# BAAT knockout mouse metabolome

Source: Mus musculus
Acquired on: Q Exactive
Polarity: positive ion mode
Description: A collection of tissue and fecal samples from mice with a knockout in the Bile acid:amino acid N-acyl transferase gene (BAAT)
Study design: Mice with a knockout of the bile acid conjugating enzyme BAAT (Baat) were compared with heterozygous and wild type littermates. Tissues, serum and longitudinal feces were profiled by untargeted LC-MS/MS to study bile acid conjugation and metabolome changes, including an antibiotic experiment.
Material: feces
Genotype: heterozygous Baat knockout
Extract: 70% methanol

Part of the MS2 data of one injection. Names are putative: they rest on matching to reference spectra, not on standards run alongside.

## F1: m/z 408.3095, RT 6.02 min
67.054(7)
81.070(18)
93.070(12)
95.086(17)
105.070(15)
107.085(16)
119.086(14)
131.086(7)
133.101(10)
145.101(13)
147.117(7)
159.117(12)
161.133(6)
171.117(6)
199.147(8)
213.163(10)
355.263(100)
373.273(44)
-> The ion is C24H42NO4+. (p = 1.00).
Structure candidates for C24H38O4 [M+NH4]+, most likely first: Apocholic acid, CC(CCC(=O)O)C1CCC2=C3CCC4CC(O)CCC4(C)C3CC(O)C21C: 37%; 7alpha-hydroxy-3-oxo-5beta-cholan-24-oate, CC(CCC(=O)O)C1CCC2C3C(O)CC4CC(=O)CCC4(C)C3CCC12C: 7%; none of these: 56%
Fragment ions: 373.273 C24H37O3+; 355.263 C24H35O2+; 213.163 C16H21+; 171.117 C13H15+; 161.133 C12H17+; 159.117 C12H15+; 147.117 C11H15+; 145.101 C11H13+; 133.101 C10H13+; 131.086 C10H11+; 119.086 C9H11+; 107.085 C8H11+; 105.070 C8H9+; 95.086 C7H11+; 93.070 C7H9+; 81.070 C6H9+; 67.054 C5H7+

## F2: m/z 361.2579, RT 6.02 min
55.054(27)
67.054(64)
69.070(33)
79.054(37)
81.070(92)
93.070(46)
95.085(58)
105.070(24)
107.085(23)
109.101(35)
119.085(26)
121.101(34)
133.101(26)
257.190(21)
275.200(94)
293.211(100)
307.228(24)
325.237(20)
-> Likely formula C19H36O6 ([M+H]+, ion C19H37O6+). (p = 0.98).
Fragment ions: 325.237 C19H33O4+; 293.211 C18H29O3+; 275.200 C18H27O2+; 257.190 C18H25O+; 133.101 C10H13+; 121.101 C9H13+; 119.085 C9H11+; 109.101 C8H13+; 107.085 C8H11+; 105.070 C8H9+; 95.085 C7H11+; 93.070 C7H9+; 81.070 C6H9+; 79.054 C6H7+; 69.070 C5H9+; 67.054 C5H7+; 55.054 C4H7+

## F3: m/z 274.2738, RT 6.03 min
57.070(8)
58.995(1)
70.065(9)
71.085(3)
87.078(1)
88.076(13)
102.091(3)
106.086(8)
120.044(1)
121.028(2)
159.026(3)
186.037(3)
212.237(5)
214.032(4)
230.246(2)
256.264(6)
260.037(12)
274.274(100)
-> The ion is C16H36NO2+. Class: Fatty Acyls. (p = 1.00).
Fragment ions: 274.274 C16H36NO2+ (precursor); 256.264 C16H34NO+; 212.237 C14H30N+; 71.085 C5H11+; 57.070 C4H9+

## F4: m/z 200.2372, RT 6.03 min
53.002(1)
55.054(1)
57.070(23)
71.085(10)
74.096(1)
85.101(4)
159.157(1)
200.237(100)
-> The ion is C13H30N+. Class: Organonitrogen compounds. (p = 1.00).
Fragment ions: 200.237 C13H30N+ (precursor); 85.101 C6H13+; 74.096 C4H12N+; 71.085 C5H11+; 57.070 C4H9+

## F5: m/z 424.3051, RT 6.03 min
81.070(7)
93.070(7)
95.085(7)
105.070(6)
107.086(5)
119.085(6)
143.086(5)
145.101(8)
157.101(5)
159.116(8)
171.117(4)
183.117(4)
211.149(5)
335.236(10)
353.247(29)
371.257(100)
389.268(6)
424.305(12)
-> Putatively 3-Dehydrocholic acid (C24H38O5, [M+NH4]+): CC(CCC(=O)O)C1CCC2C3C(O)CC4CC(=O)CCC4(C)C3CC(O)C12C Stereochemistry is not determined.
Fragment ions: 424.305 C24H42NO5+ (precursor); 371.257 C24H35O3+; 353.247 C24H33O2+; 335.236 C24H31O+; 211.149 C16H19+; 183.117 C14H15+; 171.117 C13H15+; 159.116 C12H15+; 157.101 C12H13+; 145.101 C11H13+; 143.086 C11H11+; 119.085 C9H11+; 107.086 C8H11+; 105.070 C8H9+; 95.085 C7H11+; 93.070 C7H9+; 81.070 C6H9+

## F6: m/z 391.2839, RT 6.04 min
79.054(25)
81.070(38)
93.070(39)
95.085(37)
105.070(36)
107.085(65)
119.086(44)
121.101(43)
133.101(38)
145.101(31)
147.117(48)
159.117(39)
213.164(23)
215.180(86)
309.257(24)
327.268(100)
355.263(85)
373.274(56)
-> The ion is C24H39O4+. (p = 1.00).
Fragment ions: 373.274 C24H37O3+; 355.263 C24H35O2+; 327.268 C23H35O+; 309.257 C23H33+; 215.180 C16H23+; 213.164 C16H21+; 159.117 C12H15+; 147.117 C11H15+; 145.101 C11H13+; 133.101 C10H13+; 121.101 C9H13+; 119.086 C9H11+; 107.085 C8H11+; 105.070 C8H9+; 95.085 C7H11+; 93.070 C7H9+; 81.070 C6H9+; 79.054 C6H7+

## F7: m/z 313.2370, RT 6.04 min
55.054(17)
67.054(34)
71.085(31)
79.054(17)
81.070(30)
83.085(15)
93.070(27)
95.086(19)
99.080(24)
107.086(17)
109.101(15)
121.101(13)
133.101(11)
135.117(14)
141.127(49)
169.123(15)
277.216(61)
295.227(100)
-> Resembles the [M+H-H2O]+ spectrum of 8-hydroxy-8-(3-octyloxiran-2-yl)octanoic acid (CCCCCCCCC1OC1C(O)CCCCCCC(=O)O, m/z 297.2424); the precursor differs by +O. Ion formula C18H33O4+. Treat the relationship as a lead only.
Fragment ions: 295.227 C18H31O3+; 277.216 C18H29O2+; 141.127 C9H17O+; 135.117 C10H15+; 121.101 C9H13+; 109.101 C8H13+; 107.086 C8H11+; 99.080 C6H11O+; 95.086 C7H11+; 93.070 C7H9+; 83.085 C6H11+; 81.070 C6H9+; 79.054 C6H7+; 71.085 C5H11+; 67.054 C5H7+; 55.054 C4H7+

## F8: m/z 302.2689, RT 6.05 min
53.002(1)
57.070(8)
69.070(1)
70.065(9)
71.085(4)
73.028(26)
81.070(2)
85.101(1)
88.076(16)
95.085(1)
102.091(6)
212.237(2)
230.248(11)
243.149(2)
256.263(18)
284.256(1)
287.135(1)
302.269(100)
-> Likely formula C17H35NO3 ([M+H]+, ion C17H36NO3+). (p = 0.76).
Fragment ions: 302.269 C17H36NO3+ (precursor); 256.263 C16H34NO+; 230.248 C14H32NO+; 212.237 C14H30N+; 102.091 C5H12NO+; 95.085 C7H11+; 88.076 C4H10NO+; 85.101 C6H13+; 81.070 C6H9+; 73.028 C3H5O2+; 71.085 C5H11+; 70.065 C4H8N+; 57.070 C4H9+

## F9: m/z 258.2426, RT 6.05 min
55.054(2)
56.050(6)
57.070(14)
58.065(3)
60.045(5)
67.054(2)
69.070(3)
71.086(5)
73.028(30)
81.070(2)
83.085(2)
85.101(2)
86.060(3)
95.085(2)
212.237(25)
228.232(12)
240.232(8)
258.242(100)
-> The ion is C15H32NO2+. (p = 1.00).
Fragment ions: 258.242 C15H32NO2+ (precursor); 240.232 C15H30NO+; 228.232 C14H30NO+; 212.237 C14H30N+; 95.085 C7H11+; 86.060 C4H8NO+; 85.101 C6H13+; 83.085 C6H11+; 81.070 C6H9+; 73.028 C3H5O2+; 71.086 C5H11+; 69.070 C5H9+; 67.054 C5H7+; 60.045 C2H6NO+; 58.065 C3H8N+; 57.070 C4H9+; 56.050 C3H6N+; 55.054 C4H7+

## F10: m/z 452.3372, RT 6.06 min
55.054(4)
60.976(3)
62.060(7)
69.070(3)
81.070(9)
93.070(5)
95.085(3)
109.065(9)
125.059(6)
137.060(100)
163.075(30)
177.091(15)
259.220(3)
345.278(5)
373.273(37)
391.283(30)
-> The ion is C26H46NO5+. (p = 0.98).
Fragment ions: 391.283 C24H39O4+; 373.273 C24H37O3+; 345.278 C23H37O2+; 177.091 C11H13O2+; 163.075 C10H11O2+; 137.060 C8H9O2+; 125.059 C7H9O2+; 109.065 C7H9O+; 93.070 C7H9+; 81.070 C6H9+; 62.060 C2H8NO+

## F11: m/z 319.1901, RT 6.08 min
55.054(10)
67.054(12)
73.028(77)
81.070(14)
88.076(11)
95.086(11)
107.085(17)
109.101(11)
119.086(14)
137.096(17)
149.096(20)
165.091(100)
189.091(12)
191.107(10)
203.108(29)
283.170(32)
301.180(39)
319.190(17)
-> The ion is C19H27O4+. (p = 0.99).
Fragment ions: 319.190 C19H27O4+ (precursor); 301.180 C19H25O3+; 283.170 C19H23O2+; 203.108 C13H15O2+; 191.107 C12H15O2+; 189.091 C12H13O2+; 165.091 C10H13O2+; 149.096 C10H13O+; 137.096 C9H13O+; 119.086 C9H11+; 109.101 C8H13+; 107.085 C8H11+; 95.086 C7H11+; 81.070 C6H9+; 73.028 C3H5O2+; 67.054 C5H7+; 55.054 C4H7+

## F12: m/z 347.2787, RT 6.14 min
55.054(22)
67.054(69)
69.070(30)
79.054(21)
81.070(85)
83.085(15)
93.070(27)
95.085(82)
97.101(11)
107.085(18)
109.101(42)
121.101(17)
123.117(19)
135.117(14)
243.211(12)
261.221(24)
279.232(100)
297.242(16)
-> Likely formula C19H38O5 ([M+H]+, ion C19H39O5+). Class: Fatty Acyls. (p = 0.97).
Structure candidates for C19H38O5 [M+H]+, most likely first: methyl (9S,12S,13S)-9,12,13-trihydroxyoctadecanoate, CCCCCC(O)C(O)CCC(O)CCCCCCCC(=O)OC: 30%; methyl 9,10,13-trihydroxyoctadecanoate, CCCCCC(O)CCC(O)C(O)CCCCCCCC(=O)OC: 5%; methyl 9,10,12-trihydroxyoctadecanoate, CCCCCCC(O)CC(O)C(O)CCCCCCCC(=O)OC: 3%; CCCCCC(O)C(O)CC(O)CCCCCCCCC(=O)OC (in silico): 3%; none of these: 59%
Fragment ions: 297.242 C18H33O3+; 279.232 C18H31O2+; 261.221 C18H29O+; 243.211 C18H27+; 135.117 C10H15+; 123.117 C9H15+; 121.101 C9H13+; 109.101 C8H13+; 107.085 C8H11+; 97.101 C7H13+; 95.085 C7H11+; 93.070 C7H9+; 83.085 C6H11+; 81.070 C6H9+; 79.054 C6H7+; 69.070 C5H9+; 67.054 C5H7+; 55.054 C4H7+
